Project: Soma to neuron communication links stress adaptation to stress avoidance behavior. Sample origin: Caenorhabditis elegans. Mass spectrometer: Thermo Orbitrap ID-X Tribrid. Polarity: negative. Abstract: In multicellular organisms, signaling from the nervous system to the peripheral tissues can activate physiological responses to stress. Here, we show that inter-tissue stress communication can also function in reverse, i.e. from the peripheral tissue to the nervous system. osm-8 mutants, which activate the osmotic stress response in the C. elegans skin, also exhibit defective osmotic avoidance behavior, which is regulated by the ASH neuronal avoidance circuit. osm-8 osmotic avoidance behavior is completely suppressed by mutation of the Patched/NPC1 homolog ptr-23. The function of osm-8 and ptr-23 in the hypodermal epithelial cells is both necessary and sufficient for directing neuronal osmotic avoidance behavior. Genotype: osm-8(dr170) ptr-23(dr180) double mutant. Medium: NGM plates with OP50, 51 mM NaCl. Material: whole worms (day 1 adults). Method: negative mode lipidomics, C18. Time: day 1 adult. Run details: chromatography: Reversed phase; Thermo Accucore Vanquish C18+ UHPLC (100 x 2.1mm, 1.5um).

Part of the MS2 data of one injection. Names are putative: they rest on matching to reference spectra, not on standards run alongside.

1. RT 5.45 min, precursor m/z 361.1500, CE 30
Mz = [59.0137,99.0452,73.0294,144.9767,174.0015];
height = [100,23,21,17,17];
assignment = ["C2H3O2-","C5H7O2-","C3H5O2-","",""]
ID: Ion formula C16H25O9-; adduct and structure open. Confidence 0.98.

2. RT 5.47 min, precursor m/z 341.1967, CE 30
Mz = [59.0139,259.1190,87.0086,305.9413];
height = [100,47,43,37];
assignment = ["C2H3O2-","C12H19O6- (C6H10 lost)","C3H3O3-",""]
ID: Ion formula C18H29O6-; adduct and structure open. Confidence 0.93.

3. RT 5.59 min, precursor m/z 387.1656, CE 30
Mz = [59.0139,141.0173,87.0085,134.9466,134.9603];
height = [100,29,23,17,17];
assignment = ["C2H3O2-","","C3H3O3-","",""]
ID: Ion formula C18H27O9-; adduct and structure open. Confidence 0.90.

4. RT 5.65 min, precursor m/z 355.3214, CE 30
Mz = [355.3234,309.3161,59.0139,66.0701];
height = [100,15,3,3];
assignment = ["precursor","C21H41O- (CH2O2 lost)","C2H3O2-",""]
ID: Ion formula C22H43O3-; adduct and structure open. Likely class: Fatty Acyls. Confidence 0.99.

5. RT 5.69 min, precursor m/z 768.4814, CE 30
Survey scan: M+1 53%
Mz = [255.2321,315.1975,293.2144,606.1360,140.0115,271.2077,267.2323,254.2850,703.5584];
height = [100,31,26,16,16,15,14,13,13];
assignment = ["C16H31O2-","C20H27O3-","C21H27N-•","","C2H7NO4P-","C19H27O-","C17H31O2-","C17H36N-",""]
ID: C41H71NO10P-; most likely C41H72NO10P as [M-H]-. No structure assigned. Likely class: Glycerophospholipids. Confidence 0.97.
Chance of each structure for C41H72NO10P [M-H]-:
- CCCCCCCCCCCCCCCC(=O)OCC(COP(=O)(O)OCCN)OC(=O)CCCC=CCC1C=CC(=O)C1C=CC(O)CCCCC (0.19)
- none of these (0.81)

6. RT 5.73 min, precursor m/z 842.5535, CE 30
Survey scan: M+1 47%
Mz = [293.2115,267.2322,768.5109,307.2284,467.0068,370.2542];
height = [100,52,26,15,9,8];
assignment = ["C18H29O3-","C17H31O2-","","C19H31O3-","","C27H32N-"]
ID: Ion formula C45H81NO11P-; adduct and structure open. Likely class: Glycerophospholipids. Confidence 0.91.

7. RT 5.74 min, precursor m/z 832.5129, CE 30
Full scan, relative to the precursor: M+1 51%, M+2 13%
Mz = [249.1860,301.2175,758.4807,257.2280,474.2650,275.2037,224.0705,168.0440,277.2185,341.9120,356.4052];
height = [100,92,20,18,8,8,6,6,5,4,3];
assignment = ["C16H25O2-","C20H29O2-","","C19H29-","","","","C4H11NO4P-","","",""]
ID: [M+CH3COO]- of PC 16:3_20:5, C44H72NO8P (rule-based lipid annotation). Chain lengths come from the fragments; sn-positions and double-bond positions are open.

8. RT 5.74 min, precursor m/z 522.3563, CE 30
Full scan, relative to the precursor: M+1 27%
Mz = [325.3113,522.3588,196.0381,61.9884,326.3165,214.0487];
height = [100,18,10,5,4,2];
assignment = ["C21H41O2-","precursor","C5H11NO5P-","","",""]
ID: Fragments are those of a lysophosphatidylethanolamine. Mass fits LPE 21:0, C26H54NO7P, as [M-H]-. The spectrum gives chain length, not branching or attachment site.

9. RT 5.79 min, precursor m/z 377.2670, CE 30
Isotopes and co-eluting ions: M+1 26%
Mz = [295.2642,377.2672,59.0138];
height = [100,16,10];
assignment = ["C19H35O2- (C2H3NaO2 lost)","precursor","C2H3O2-"]
ID: Ion formula C21H38NaO4-; adduct and structure open. Another ion of the same compound would help confirm this. Confidence 0.94.

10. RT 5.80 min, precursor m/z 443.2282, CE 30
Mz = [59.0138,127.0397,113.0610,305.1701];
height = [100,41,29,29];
assignment = ["C2H3O2-","C6H7O3-","C6H9O2-",""]
ID: Ion formula C22H35O9-; adduct and structure open. Another ion of the same compound would help confirm this. Confidence 0.92.

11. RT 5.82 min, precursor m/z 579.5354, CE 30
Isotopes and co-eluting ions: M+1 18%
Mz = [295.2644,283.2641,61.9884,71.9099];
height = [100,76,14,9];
assignment = ["C19H35O2-","C18H35O2-","",""]
ID: Ion formula C37H71O4-; adduct and structure open. Confidence 0.99.

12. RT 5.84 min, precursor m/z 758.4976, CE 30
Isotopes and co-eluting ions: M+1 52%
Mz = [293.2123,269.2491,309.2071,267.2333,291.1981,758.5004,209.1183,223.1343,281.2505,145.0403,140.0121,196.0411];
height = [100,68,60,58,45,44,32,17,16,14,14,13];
assignment = ["C18H29O3-","C17H33O2-","C18H29O4-","C17H31O2-","","precursor","C12H17O3-","C13H19O3-","","","C2H7NO4P-",""]
ID: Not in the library, but it fragments like PE 36:3;O2 offset by -14.0157 = -CH2. Ion C40H73NO10P-, neutral C40H74NO10P. Treat the relationship as a lead only.

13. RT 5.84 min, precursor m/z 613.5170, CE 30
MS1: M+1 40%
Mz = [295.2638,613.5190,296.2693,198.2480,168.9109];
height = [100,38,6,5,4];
assignment = ["C19H35O2-","precursor","","",""]
ID: Ion formula C38H70NaO4-; adduct and structure open. Another ion of the same compound would help confirm this. Confidence 0.92.

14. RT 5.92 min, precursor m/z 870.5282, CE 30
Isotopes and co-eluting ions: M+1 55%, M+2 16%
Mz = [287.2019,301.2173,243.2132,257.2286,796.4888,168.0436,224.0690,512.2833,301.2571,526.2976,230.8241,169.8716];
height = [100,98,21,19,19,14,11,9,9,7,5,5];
assignment = ["C19H27O2-","C20H29O2-","","","","C4H11NO4P-","C7H15NO5P-","","","","",""]
ID: Level 3: PC 19:5_20:5 | C47H74NO8P | [M+CH3COO]-. Double-bond positions are not determined.

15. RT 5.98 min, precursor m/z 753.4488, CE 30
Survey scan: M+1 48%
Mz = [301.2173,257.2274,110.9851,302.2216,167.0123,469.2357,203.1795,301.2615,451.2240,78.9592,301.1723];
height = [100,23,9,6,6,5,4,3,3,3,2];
assignment = ["C20H29O2-","C19H29-","","","C4H8O5P-","C24H38O7P-","C15H23-","","","",""]
ID: *OCC(COP(=O)(O)OC)O* with * = 2 chains, 40:10 in total, C44H67O8P, [M-H]- (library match). Sum composition; the individual chains are not resolved.

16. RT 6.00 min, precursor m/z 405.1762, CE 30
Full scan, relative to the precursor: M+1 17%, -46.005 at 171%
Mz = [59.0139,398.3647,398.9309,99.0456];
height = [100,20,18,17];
assignment = ["C2H3O2-","","","C5H7O2-"]
ID: Ion formula C18H29O10-; adduct and structure open. Confidence 0.94.

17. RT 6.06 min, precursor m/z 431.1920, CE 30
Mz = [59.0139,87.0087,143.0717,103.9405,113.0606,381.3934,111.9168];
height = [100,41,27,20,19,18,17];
assignment = ["C2H3O2-","C3H3O3-","C7H11O3-","","C6H9O2-","",""]
ID: Ion formula C20H31O10-; adduct and structure open. Confidence 0.95.

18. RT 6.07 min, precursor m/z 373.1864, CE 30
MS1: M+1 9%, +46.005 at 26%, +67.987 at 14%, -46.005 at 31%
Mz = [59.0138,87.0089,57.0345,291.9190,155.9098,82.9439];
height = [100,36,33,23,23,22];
assignment = ["C2H3O2-","C3H3O3-","C3H5O-","","",""]
ID: Ion formula C18H29O8-; adduct and structure open. Confidence 0.98.

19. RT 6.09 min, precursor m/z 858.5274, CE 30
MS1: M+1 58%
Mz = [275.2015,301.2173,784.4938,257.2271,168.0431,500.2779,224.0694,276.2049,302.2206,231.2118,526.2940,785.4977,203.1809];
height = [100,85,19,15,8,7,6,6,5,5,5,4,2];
assignment = ["C18H27O2-","C20H29O2-","C45H71NO8P- (C3H6O2 lost)","C19H29-","C4H11NO4P-","C25H43NO7P-","C7H15NO5P-","","","C17H27-","C27H45NO7P-","",""]
ID: Lipid: PC 18:4_20:5 (C46H74NO8P, [M+CH3COO]-).

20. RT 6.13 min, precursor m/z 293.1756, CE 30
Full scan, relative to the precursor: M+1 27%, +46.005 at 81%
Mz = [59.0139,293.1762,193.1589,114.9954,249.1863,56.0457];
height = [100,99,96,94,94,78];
assignment = ["C2H3O2-","precursor","C13H21O-","","C16H25O2- (CO2 lost)",""]
ID: Ion formula C17H25O4-; adduct and structure open. Confidence 0.98.

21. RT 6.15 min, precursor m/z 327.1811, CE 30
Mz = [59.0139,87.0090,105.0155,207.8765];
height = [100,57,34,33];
assignment = ["C2H3O2-","C3H3O3-","",""]
ID: Ion formula C17H27O6-; adduct and structure open. Confidence 0.91.

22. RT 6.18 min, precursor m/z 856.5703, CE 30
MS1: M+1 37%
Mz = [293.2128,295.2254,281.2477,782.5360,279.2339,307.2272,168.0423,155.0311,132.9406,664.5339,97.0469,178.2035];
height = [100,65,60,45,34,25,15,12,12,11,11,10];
assignment = ["C18H29O3-","","C18H33O2-","C43H77NO9P- (C3H6O2 lost)","C18H31O2-","C19H31O3-","C4H11NO4P-","","","","",""]
ID: Lipid PC 36:4;O (C44H80NO9P, [M+CH3COO]-); chains and positions are not fixed. Confidence 0.94.

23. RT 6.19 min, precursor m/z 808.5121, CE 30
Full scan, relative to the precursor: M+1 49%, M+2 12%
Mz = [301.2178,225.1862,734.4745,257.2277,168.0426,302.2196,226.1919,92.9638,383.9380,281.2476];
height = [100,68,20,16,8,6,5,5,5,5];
assignment = ["C20H29O2-","C14H25O2-","C41H69NO8P- (C3H6O2 lost)","C19H29-","C4H11NO4P-","","","","",""]
ID: Level 3: PC 14:1_20:5 | C42H72NO8P | [M+CH3COO]-.

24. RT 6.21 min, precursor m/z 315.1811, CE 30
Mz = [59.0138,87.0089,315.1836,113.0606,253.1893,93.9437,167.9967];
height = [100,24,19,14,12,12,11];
assignment = ["C2H3O2-","C3H3O3-","precursor","C6H9O2-","","",""]
ID: Ion formula C16H27O6-; adduct and structure open. Confidence 0.99.

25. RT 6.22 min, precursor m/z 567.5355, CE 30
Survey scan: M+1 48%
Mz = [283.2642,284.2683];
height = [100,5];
assignment = ["C18H35O2-",""]
ID: Ion formula C36H71O4-; adduct and structure open. Confidence 1.00.
